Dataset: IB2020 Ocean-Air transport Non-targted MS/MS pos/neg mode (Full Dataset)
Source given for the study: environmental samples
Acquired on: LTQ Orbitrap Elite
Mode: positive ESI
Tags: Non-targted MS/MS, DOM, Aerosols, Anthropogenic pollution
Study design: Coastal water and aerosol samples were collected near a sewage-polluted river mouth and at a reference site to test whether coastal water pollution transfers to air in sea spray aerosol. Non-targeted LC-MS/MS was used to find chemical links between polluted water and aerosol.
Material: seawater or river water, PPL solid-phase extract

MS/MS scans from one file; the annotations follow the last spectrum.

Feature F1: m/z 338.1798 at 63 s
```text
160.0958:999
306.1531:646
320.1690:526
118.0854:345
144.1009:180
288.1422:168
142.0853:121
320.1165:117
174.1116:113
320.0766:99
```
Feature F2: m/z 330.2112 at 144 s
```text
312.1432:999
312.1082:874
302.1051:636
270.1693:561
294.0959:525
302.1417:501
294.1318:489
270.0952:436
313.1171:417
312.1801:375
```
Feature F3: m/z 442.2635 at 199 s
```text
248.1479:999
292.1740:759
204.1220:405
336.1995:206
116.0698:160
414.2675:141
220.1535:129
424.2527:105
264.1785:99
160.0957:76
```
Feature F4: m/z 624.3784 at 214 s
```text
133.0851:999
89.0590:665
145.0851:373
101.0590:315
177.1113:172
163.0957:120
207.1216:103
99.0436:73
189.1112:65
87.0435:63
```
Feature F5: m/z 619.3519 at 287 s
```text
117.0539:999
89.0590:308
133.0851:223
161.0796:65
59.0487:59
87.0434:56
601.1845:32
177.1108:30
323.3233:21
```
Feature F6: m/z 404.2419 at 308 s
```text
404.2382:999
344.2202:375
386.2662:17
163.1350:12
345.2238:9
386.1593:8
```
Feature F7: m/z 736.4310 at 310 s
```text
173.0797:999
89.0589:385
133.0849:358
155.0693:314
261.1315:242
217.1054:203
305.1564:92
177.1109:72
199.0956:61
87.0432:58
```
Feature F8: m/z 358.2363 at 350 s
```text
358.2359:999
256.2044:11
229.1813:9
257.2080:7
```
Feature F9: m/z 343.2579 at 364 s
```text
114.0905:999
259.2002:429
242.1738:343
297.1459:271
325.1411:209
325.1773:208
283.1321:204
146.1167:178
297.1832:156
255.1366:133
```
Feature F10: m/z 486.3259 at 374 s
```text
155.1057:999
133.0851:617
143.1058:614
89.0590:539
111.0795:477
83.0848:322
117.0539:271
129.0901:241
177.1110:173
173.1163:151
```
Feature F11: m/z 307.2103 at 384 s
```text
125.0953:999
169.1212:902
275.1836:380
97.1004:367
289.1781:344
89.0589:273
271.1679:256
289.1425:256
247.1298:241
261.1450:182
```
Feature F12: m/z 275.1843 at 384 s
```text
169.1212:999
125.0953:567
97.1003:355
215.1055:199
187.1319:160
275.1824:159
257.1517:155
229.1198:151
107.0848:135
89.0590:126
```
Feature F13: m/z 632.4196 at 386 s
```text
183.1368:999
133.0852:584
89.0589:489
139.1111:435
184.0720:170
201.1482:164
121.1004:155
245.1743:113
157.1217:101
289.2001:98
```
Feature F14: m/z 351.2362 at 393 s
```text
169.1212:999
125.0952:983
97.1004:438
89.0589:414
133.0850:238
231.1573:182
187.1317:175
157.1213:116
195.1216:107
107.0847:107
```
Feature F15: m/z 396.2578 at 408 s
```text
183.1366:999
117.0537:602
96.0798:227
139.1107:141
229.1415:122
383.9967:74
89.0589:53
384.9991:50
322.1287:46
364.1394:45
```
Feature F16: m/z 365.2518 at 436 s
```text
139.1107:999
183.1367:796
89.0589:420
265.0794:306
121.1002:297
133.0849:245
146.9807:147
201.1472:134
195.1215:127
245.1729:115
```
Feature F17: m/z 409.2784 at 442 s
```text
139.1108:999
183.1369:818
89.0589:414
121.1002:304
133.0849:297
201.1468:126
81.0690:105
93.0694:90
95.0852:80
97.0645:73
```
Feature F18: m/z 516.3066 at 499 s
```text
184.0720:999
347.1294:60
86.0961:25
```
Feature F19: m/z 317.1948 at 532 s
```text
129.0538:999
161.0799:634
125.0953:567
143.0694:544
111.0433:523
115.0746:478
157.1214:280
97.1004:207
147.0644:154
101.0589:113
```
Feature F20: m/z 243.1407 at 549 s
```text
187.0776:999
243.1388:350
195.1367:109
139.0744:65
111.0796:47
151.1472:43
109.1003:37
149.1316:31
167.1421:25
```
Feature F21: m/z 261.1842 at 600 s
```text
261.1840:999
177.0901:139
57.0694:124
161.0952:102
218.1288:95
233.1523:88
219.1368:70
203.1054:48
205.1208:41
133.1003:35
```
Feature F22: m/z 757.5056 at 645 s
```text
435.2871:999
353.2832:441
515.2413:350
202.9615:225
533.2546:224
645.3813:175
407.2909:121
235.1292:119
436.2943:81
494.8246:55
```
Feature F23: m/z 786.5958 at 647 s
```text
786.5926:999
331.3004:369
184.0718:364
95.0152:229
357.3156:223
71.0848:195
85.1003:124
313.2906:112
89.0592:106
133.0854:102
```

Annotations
F1 (338.1798): Unknown.
F2 (330.2112): Unknown.
F3 (442.2635): Ion formula probably C19H40NO10+. (p = 0.84).
Fragment ions: 424.2527 C19H38NO9+ (loss of H2O); 414.2675 C18H40NO9+ (loss of CO); 336.1995 C15H30NO7+; 292.1740 C13H26NO6+; 264.1785 C12H26NO5+; 248.1479 C11H22NO5+; 220.1535 C10H22NO4+; 204.1220 C9H18NO4+; 160.0957 C7H14NO3+; 116.0698 C5H10NO2+
F4 (624.3784): Ion C26H58NO15+, likely [M+NH4]+ of C26H54O15; structure open. (p = 0.96).
Fragment ions: 207.1216 C9H19O5+; 189.1112 C9H17O4+; 177.1113 C8H17O4+; 163.0957 C7H15O4+; 145.0851 C7H13O3+; 133.0851 C6H13O3+; 101.0590 C5H9O2+; 99.0436 C5H7O2+; 89.0590 C4H9O2+; 87.0435 C4H7O2+
F5 (619.3519): Ion C27H55O15+, likely [M+H]+ of C27H54O15; structure open. (p = 0.92).
Ranked candidates for C27H54O15 [M+H]+: COC(=O)COCCOCCOCCOCCOCCOCCOCCOCCOCCOCCOCCOCCO (46%); O=C(O)CCOCCOCCOCCOCCOCCOCCOCCOCCOCCOCCOCCOCCO (15%); other (39%)
Fragment ions: 161.0796 C7H13O4+; 133.0851 C6H13O3+; 117.0539 C5H9O3+; 89.0590 C4H9O2+; 87.0434 C4H7O2+; 59.0487 C3H7O+
F6 (404.2419): Composition C23H34NO5+; not identified further. (p = 0.99).
Fragment ions: 404.2382 precursor; 344.2202 C21H30NO3+ (loss of C2H4O2)
F7 (736.4310): Ion C32H66NO17+, likely [M+NH4]+ of C32H62O17; structure open. (p = 0.98).
Fragment ions: 305.1564 C14H25O7+; 261.1315 C12H21O6+; 217.1054 C10H17O5+; 199.0956 C10H15O4+; 177.1109 C8H17O4+; 173.0797 C8H13O4+; 155.0693 C8H11O3+; 133.0849 C6H13O3+; 89.0589 C4H9O2+; 87.0432 C4H7O2+
F8 (358.2363): Composition C22H32NO3+; not identified further.
Ranked candidates for C22H31NO3 [M+H]+: oxybutynin, CCN(CC)CC#CCOC(=O)C(O)(c1ccccc1)C1CCCCC1 (30%); other (70%)
Fragment ions: 358.2359 precursor; 256.2044 C18H26N+; 229.1813 C16H23N+•
F9 (343.2579): Ion C18H35N2O4+, likely [M+H]+ of C18H34N2O4; structure open. (p = 0.97).
Fragment ions: 259.2002 C13H27N2O3+ (loss of C5H8O); 242.1738 C13H24NO3+; 146.1167 C7H16NO2+; 114.0905 C6H12NO+
F10 (486.3259): Ion C22H48NO10+, likely [M+NH4]+ of C22H44O10; structure open. (p = 0.97).
Fragment ions: 177.1110 C8H17O4+; 173.1163 C9H17O3+; 155.1057 C9H15O2+; 143.1058 C8H15O2+; 133.0851 C6H13O3+; 129.0901 C7H13O2+; 117.0539 C5H9O3+; 111.0795 C7H11O+; 89.0590 C4H9O2+; 83.0848 C6H11+
F11 (307.2103): Ion C15H31O6+, likely [M+H]+ of C15H30O6; structure open.
Ranked candidates for C15H30O6 [M+H]+: COCCCCCCCC(=O)OCCOCCOCCO (in silico) (7%); COC(=O)CCCCCCCOCCOCCOCCO (in silico) (3%); other (90%)
Fragment ions: 275.1836 C14H27O5+ (loss of CH4O); 125.0953 C8H13O+; 97.1004 C7H13+; 89.0589 C4H9O2+
F12 (275.1843): Composition C14H27O5+; not identified further.
Fragment ions: 275.1824 precursor; 187.1319 C10H19O3+ (loss of C4H8O2); 169.1212 C10H17O2+; 125.0953 C8H13O+; 107.0848 C8H11+; 97.1003 C7H13+; 89.0590 C4H9O2+
F13 (632.4196): Ion C29H62NO13+, likely [M+NH4]+ of C29H58O13; structure open.
Fragment ions: 289.2001 C15H29O5+; 201.1482 C11H21O3+; 184.0720 C9H12O4+•; 183.1368 C11H19O2+; 157.1217 C9H17O2+; 139.1111 C9H15O+; 133.0852 C6H13O3+; 121.1004 C9H13+; 89.0589 C4H9O2+
F14 (351.2362): Ion C17H35O7+, likely [M+H]+ of C17H34O7; structure open.
Fragment ions: 231.1573 C12H23O4+; 195.1216 C8H19O5+; 187.1317 C10H19O3+; 169.1212 C10H17O2+; 157.1213 C9H17O2+; 133.0850 C6H13O3+; 125.0952 C8H13O+; 107.0847 C8H11+; 97.1004 C7H13+; 89.0589 C4H9O2+
F15 (396.2578): Composition C18H38NO8+; not identified further. (p = 0.97).
Fragment ions: 183.1366 C11H19O2+; 139.1107 C9H15O+; 117.0537 C5H9O3+; 89.0589 C4H9O2+
F16 (365.2518): Ion C18H37O7+, likely [M+H]+ of C18H36O7; structure open. (p = 0.99).
Fragment ions: 245.1729 C13H25O4+; 201.1472 C11H21O3+; 195.1215 C8H19O5+; 183.1367 C11H19O2+; 139.1107 C9H15O+; 133.0849 C6H13O3+; 121.1002 C9H13+; 89.0589 C4H9O2+
F17 (409.2784): Ion C20H41O8+, likely [M+H]+ of C20H40O8; structure open. (p = 0.95).
Fragment ions: 201.1468 C11H21O3+; 183.1369 C11H19O2+; 139.1108 C9H15O+; 133.0849 C6H13O3+; 121.1002 C9H13+; 97.0645 C6H9O+; 95.0852 C7H11+; 93.0694 C7H9+; 89.0589 C4H9O2+; 81.0690 C6H9+
F18 (516.3066): [M+H]+ of LPC 18:4, C26H46NO7P. (p = 0.91).
Fragment ions: 184.0720 C5H15NO4P+
F19 (317.1948): Ion C16H29O6+, likely [M+H]+ of C16H28O6; structure open. Likely class: Fatty Acyls. (p = 1.00).
Fragment ions: 161.0799 C7H13O4+; 157.1214 C9H17O2+; 147.0644 C6H11O4+; 143.0694 C7H11O3+; 129.0538 C6H9O3+; 125.0953 C8H13O+; 115.0746 C6H11O2+; 111.0433 C6H7O2+; 101.0589 C5H9O2+; 97.1004 C7H13+
F20 (243.1407): Ion formula probably C13H23O2S+.
Fragment ions: 243.1388 precursor; 195.1367 C12H19O2+ (loss of CH4S); 187.0776 C9H15O2S+ (loss of C4H8); 151.1472 C11H19+ (loss of C2H4O2S); 139.0744 C8H11O2+; 111.0796 C7H11O+
F21 (261.1842): Composition C17H25O2+; not identified further. (p = 0.98).
Fragment ions: 261.1840 precursor; 233.1523 C15H21O2+ (loss of C2H4); 219.1368 C14H19O2+ (loss of C3H6); 218.1288 C14H18O2+•; 205.1208 C13H17O2+ (loss of C4H8); 203.1054 C13H15O2+ (loss of C4H10); 177.0901 C11H13O2+ (loss of C6H12); 161.0952 C11H13O+; 133.1003 C10H13+; 57.0694 C4H9+
F22 (757.5056): No confident match or formula.
F23 (786.5958): Level 3: PC 36:2 | C44H84NO8P | [M+H]+.
Fragment ions: 786.5926 precursor; 184.0718 C5H15NO4P+; 85.1003 C6H13+; 71.0848 C5H11+
